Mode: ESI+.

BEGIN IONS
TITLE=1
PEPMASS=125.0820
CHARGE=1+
125.082 100 C5H9N4+ precursor
83.060 58 C4H7N2+ (loss of CH2N2)
107.060 18
84.056 9 C3H6N3+ (loss of C2H3N)
84.064 6
84.044 6
84.081 4
END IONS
Ion C5H9N4+, likely [M+H]+ of C5H8N4; structure open. RT 707 s.
Possible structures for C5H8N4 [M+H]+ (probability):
  11% 4,6-dimethyl-1,3,5-triazin-2-amine, Cc1nc(C)nc(N)n1
  89% other

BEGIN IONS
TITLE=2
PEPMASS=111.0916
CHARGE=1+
111.092 100 C6H11N2+ precursor
70.065 20 C4H8N+ (loss of C2H3N)
69.045 2 C3H5N2+ (loss of C3H6)
83.060 1 C4H7N2+ (loss of C2H4)
93.045 1
94.065 1
END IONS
Composition C6H11N2+; not identified further. RT 708 s.

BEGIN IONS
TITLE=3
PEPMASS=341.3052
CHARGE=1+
341.306 100 C21H41O3+ precursor
57.070 56 C4H9+
71.086 50 C5H11+
85.101 29 C6H13+
95.085 27 C7H11+
81.070 12 C6H9+
69.070 11 C5H9+
109.102 9 C8H13+
83.086 9 C6H11+
57.034 8 C3H5O+
97.101 7 C7H13+
224.022 6
218.785 6
67.054 5 C5H7+
102.033 5
END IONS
Composition C21H41O3+; not identified further. RT 506 s.

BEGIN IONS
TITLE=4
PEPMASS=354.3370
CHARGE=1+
83.086 100 C6H11+
97.101 93 C7H13+
69.070 86 C5H9+
95.085 59 C7H11+
81.070 47 C6H9+
111.117 47 C8H15+
71.086 45 C5H11+
109.101 39 C8H13+
57.070 38 C4H9+
55.055 28 C4H7+
67.055 28 C5H7+
301.289 26 C22H37+ (loss of 2 H2O + NH3)
319.299 21 C22H39O+ (loss of H2O + NH3)
85.101 18 C6H13+
121.101 17 C9H13+
354.333 16 C22H44NO2+ precursor
147.117 11 C11H15+
125.133 11 C9H17+
135.117 11 C10H15+
175.148 10 C13H19+ (loss of C9H25NO2)
133.102 10 C10H13+
123.117 10 C9H15+
139.112 9 C9H15O+
137.132 9 C10H17+
165.128 9 C11H17O+ (loss of C11H27NO)
119.086 9 C9H11+
93.070 8 C7H9+
309.316 7 C21H41O+ (loss of CH3NO)
161.132 7 C12H17+ (loss of C10H27NO2)
91.054 6 C7H7+
141.127 6 C9H17O+
151.111 6 C10H15O+
149.133 6 C11H17+
337.307 6
155.143 5 C10H19O+ (loss of C12H25NO)
91.915 5
END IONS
Composition C22H44NO2+; not identified further. Likely class: Fatty Acyls. RT 397 s.

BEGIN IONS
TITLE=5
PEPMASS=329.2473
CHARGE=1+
329.247 100 C22H33O2+ precursor
81.070 19 C6H9+
93.070 18 C7H9+
121.101 17 C9H13+
95.085 14 C7H11+
161.132 14 C12H17+ (loss of C10H16O2)
119.085 13 C9H11+
159.117 13 C12H15+ (loss of C10H18O2)
133.101 13 C10H13+ (loss of C12H20O2)
107.085 12 C8H11+
105.070 12 C8H9+
145.101 11 C11H13+ (loss of C11H20O2)
175.149 11 C13H19+ (loss of C9H14O2)
67.054 11 C5H7+
131.085 11 C10H11+ (loss of C12H22O2)
147.117 10 C11H15+ (loss of C11H18O2)
187.148 9 C14H19+ (loss of C8H14O2)
109.101 9 C8H13+
91.054 9 C7H7+
201.163 9 C15H21+ (loss of C7H12O2)
173.132 9 C13H17+ (loss of C9H16O2)
135.117 8 C10H15+ (loss of C12H18O2)
311.238 8 C22H31O+ (loss of H2O)
117.070 7 C9H9+
123.117 7 C9H15+
269.225 7
215.180 7 C16H23+ (loss of C6H10O2)
79.054 6 C6H7+
185.132 6 C14H17+ (loss of C8H16O2)
283.205 6 C20H27O+ (loss of C2H6O)
171.117 4 C13H15+ (loss of C9H18O2)
157.101 4 C12H13+ (loss of C10H20O2)
293.225 4
149.132 3 C11H17+ (loss of C11H16O2)
209.132 3
207.138 3 C13H19O2+ (loss of C9H14)
END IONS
Composition C22H33O2+; not identified further. Likely class: Fatty Acyls. RT 465 s.

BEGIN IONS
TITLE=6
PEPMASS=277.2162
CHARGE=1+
121.101 100 C9H13+ (loss of C9H16O2)
277.217 92 C18H29O2+ precursor
135.116 40 C10H15+ (loss of C8H14O2)
93.070 32 C7H9+ (loss of C11H20O2)
81.070 23 C6H9+ (loss of C12H20O2)
67.054 22 C5H7+
79.054 20 C6H7+ (loss of C12H22O2)
259.205 19 C18H27O+ (loss of H2O)
107.086 11 C8H11+ (loss of C10H18O2)
95.085 11 C7H11+ (loss of C11H18O2)
133.102 9 C10H13+ (loss of C8H16O2)
122.105 6
120.127 5
199.070 5
147.118 5 C11H15+ (loss of C7H14O2)
81.017 5
164.094 5
END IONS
Composition C18H29O2+; not identified further. RT 373 s.

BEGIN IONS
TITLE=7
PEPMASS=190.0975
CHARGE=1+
190.097 100 C10H12N3O+ precursor
148.087 39 C8H10N3+ (loss of C2H2O)
107.060 28 C6H7N2+ (loss of C4H5NO)
172.087 22 C10H10N3+ (loss of H2O)
149.081 19
173.080 15
108.056 12 C5H6N3+ (loss of C5H6O)
162.102 7 C9H12N3+ (loss of CO)
149.071 4 C8H9N2O+ (loss of C2H3N)
149.092 4
132.056 3 C7H6N3+ (loss of C3H6O)
125.071 3 C6H9N2O+ (loss of C4H3N)
163.098 2
108.063 2
173.106 2
133.855 2
163.122 2
147.092 2 C9H11N2+ (loss of HNCO)
128.832 2
61.005 1
80.050 1
END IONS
Ion C10H12N3O+, likely [M+H]+ of C10H11N3O; structure open. RT 706 s.
Possible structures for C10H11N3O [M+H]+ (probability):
  10% Cc1cc(C)n2c(=O)cc(C)nc2n1 (in silico)
  90% other

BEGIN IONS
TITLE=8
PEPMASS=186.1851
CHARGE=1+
186.185 100 C11H24NO+ precursor
88.076 27 C4H10NO+ (loss of C7H14)
102.092 11 C5H12NO+ (loss of C6H12)
116.107 9 C6H14NO+ (loss of C5H10)
57.070 7 C4H9+ (loss of C7H15NO)
155.892 6
72.973 6
59.965 5
END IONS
Ion C11H24NO+, likely [M+H]+ of C11H23NO; structure open. RT 332 s.
Possible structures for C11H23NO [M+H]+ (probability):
  7% undecanamide, CCCCCCCCCCC(N)=O
  3% N-pentylhexanamide, CCCCCNC(=O)CCCCC
  90% other

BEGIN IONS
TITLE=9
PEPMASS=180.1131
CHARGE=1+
180.113 100 C9H14N3O+ precursor
138.102 54 C7H12N3+ (loss of C2H2O)
156.969 20
162.102 15 C9H12N3+ (loss of H2O)
121.076 15 C7H9N2+ (loss of C2H5NO)
139.086 12 C7H11N2O+ (loss of C2H3N)
116.972 12
163.086 12 C9H11N2O+ (loss of NH3)
138.091 10 C8H12NO+ (loss of CH2N2)
124.086 10 C6H10N3+ (loss of C3H4O)
135.091 9 C8H11N2+ (loss of CH3NO)
136.086 8 C7H10N3+ (loss of C2H4O)
72.937 8
139.097 7
163.098 7
164.082 5 C8H10N3O+ (loss of CH4)
137.107 4 C8H13N2+ (loss of HNCO)
155.975 4
97.076 4 C5H9N2+ (loss of C4H5NO)
138.959 4
152.118 3 C8H14N3+ (loss of CO)
122.071 3 C6H8N3+ (loss of C3H6O)
111.091 3 C6H11N2+ (loss of C3H3NO)
109.076 3 C6H9N2+ (loss of C3H5NO)
59.061 3 C2H7N2+ (loss of C7H7NO)
138.066 2 C6H8N3O+ (loss of C3H6)
162.065 2
125.070 2 C6H9N2O+ (loss of C3H5N)
56.050 2 C3H6N+ (loss of C6H8N2O)
83.061 2
END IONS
Composition C9H14N3O+; not identified further. RT 706 s.

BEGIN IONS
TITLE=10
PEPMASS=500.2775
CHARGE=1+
62.060 100 C2H8NO+
359.258 69 C23H35O3+ (loss of C2H8NO4P)
93.070 40 C7H9+
91.054 36 C7H7+
79.054 35 C6H7+
95.086 27 C7H11+
107.085 26 C8H11+
67.055 24 C5H7+
131.085 23 C10H11+
105.070 22 C8H9+
119.085 22 C9H11+
81.070 13 C6H9+
98.984 11 H4O4P+
129.055 11 C6H9O3+
117.070 10 C9H9+
109.101 9 C8H13+
159.117 9 C12H15+
133.101 9 C10H13+
147.116 8 C11H15+
145.102 8 C11H13+
143.085 7 C11H11+
283.734 7
121.102 6 C9H13+
367.988 6
269.801 5
198.146 5
106.016 5
69.070 5 C5H9+
104.112 5
72.997 5
END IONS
Fragments are those of a lysophosphatidylethanolamine. Mass fits LPE 20:5, C25H42NO7P, as [M+H]+. RT 342 s.

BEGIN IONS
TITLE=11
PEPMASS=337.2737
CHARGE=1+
95.085 100 C7H11+
81.070 98 C6H9+
337.274 96 C21H37O3+ precursor
67.055 65 C5H7+
69.070 63 C5H9+
109.101 38 C8H13+
83.086 32 C6H11+
93.070 29 C7H9+
55.055 28 C4H7+
57.034 28 C3H5O+
133.101 25 C10H13+
121.101 12 C9H13+
97.101 12 C7H13+
79.054 11 C6H7+
123.117 11 C9H15+
91.054 9 C7H7+
119.085 9 C9H11+
57.070 8 C4H9+
107.085 7 C8H11+
135.116 7 C10H15+
END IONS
Composition C21H37O3+; not identified further. RT 343 s.

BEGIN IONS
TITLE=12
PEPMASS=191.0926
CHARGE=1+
191.093 100 C9H11N4O+ precursor
149.082 18 C7H9N4+ (loss of C2H2O)
149.071 9 C8H9N2O+ (loss of CH2N2)
150.066 6 C7H8N3O+ (loss of C2H3N)
148.087 6 C8H10N3+ (loss of HNCO)
150.055 4
51.957 4
END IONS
Composition C9H11N4O+; not identified further. RT 705 s.

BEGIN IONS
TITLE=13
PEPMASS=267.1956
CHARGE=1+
267.196 100 C16H27O3+ precursor
95.085 13 C7H11+ (loss of C9H16O3)
85.065 11 C5H9O+ (loss of C11H18O2)
81.070 9 C6H9+ (loss of C10H18O3)
239.201 8 C15H27O2+ (loss of CO)
133.103 8
246.174 8
125.096 8 C8H13O+ (loss of C8H14O2)
252.079 7
57.070 7 C4H9+
END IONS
Composition C16H27O3+; not identified further. RT 314 s.
Possible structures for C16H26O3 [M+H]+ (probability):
  38% Juvabione, COC(=O)C1=CCC(C(C)CC(=O)CC(C)C)CC1
  14% CC1CCC2C(C)COC3CC4(C)CCC1C32OO4
  11% CC1CCOC1C(=O)OC1CC2CCC1(C)C2(C)C
  37% other

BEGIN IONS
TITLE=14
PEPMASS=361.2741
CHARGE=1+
67.055 100 C5H7+
95.085 95 C7H11+
93.070 95 C7H9+
81.070 87 C6H9+
91.054 86 C7H7+
79.054 75 C6H7+
119.085 65 C9H11+
361.274 54 C23H37O3+ precursor
105.070 53 C8H9+
129.054 52 C6H9O3+
133.101 48 C10H13+
107.085 41 C8H11+
69.070 34 C5H9+
121.101 33 C9H13+
57.034 32 C3H5O+
203.179 31 C15H23+ (loss of C8H14O3)
145.101 26 C11H13+
55.055 24 C4H7+
269.226 24 C20H29+ (loss of C3H8O3)
131.085 23 C10H11+
147.116 23 C11H15+
117.070 22 C9H9+
97.065 22 C6H9O+
157.101 22 C12H13+
171.116 19 C13H15+ (loss of C10H22O3)
109.101 16 C8H13+
129.070 16 C10H9+
83.085 16 C6H11+
143.086 10 C11H11+
135.117 10 C10H15+
55.018 8 C3H3O+
159.117 8 C12H15+
73.029 7 C3H5O2+
185.133 6 C14H17+ (loss of C9H20O3)
123.080 6 C8H11O+
97.101 6 C7H13+
END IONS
Composition C23H37O3+; not identified further. RT 346 s.

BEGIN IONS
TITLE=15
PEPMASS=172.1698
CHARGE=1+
172.170 100 C10H22NO+ precursor
88.076 25 C4H10NO+ (loss of C6H12)
148.977 14
102.091 13 C5H12NO+ (loss of C5H10)
149.941 13
74.060 7 C3H8NO+ (loss of C7H14)
130.966 6
90.903 6
125.961 5
57.070 5 C4H9+ (loss of C6H13NO)
131.930 4
116.972 3
116.107 3 C6H14NO+ (loss of C4H8)
72.045 2 C3H6NO+ (loss of C7H16)
89.071 2
89.940 2
71.086 2 C5H11+ (loss of C5H11NO)
107.950 2
131.974 1
130.123 1
66.065 1
END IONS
Ion C10H22NO+, likely [M+H]+ of C10H21NO; structure open. RT 305 s.
Possible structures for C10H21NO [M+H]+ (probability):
  49% Decanamide, CCCCCCCCCC(N)=O
  51% other

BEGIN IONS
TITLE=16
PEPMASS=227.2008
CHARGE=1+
227.201 100 C14H27O2+ precursor
109.101 57 C8H13+ (loss of C6H14O2)
95.085 54 C7H11+ (loss of C7H16O2)
135.117 25
81.070 18 C6H9+ (loss of C8H18O2)
67.055 18 C5H7+ (loss of C9H20O2)
121.101 17 C9H13+ (loss of C5H14O2)
107.085 16 C8H11+ (loss of C6H16O2)
149.133 16 C11H17+ (loss of C3H10O2)
83.086 15 C6H11+ (loss of C8H16O2)
93.070 13 C7H9+ (loss of C7H18O2)
69.070 8 C5H9+ (loss of C9H18O2)
97.101 8 C7H13+ (loss of C7H14O2)
71.049 6 C4H7O+ (loss of C10H20O)
90.977 6
85.065 4 C5H9O+ (loss of C9H18O)
99.081 4 C6H11O+ (loss of C8H16O)
55.055 4 C4H7+ (loss of C10H20O2)
63.967 3
END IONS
Ion C14H27O2+, likely [M+H]+ of C14H26O2; structure open. RT 349 s.
Possible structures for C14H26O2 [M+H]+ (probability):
  6% oxacyclopentadecan-8-one, O=C1CCCCCCCOCCCCCC1
  5% 14-hydroxytetradec-9-en-2-one, CC(=O)CCCCCCC=CCCCCO
  4% tetradeca-5,9-diene-1,14-diol, OCCCCC=CCCC=CCCCCO
  85% other

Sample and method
Organism or sample type: Mus musculus
Acquired on: Q Exactive
Preparation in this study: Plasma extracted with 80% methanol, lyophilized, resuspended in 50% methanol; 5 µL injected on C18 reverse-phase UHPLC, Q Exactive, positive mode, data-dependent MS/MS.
Run details: time: day 64; social defeat: no (home cage control); strain: C57BL/6N; treatment: heat-killed Mycobacterium vaccae immunization; method: C18 reverse phase, positive mode, Q Exactive; material: blood plasma; latitude and longitude as deposited: 40.10 N, 107.25 W; setting: normal light:dark cycle
Title: ONR Primary - plasma
Repository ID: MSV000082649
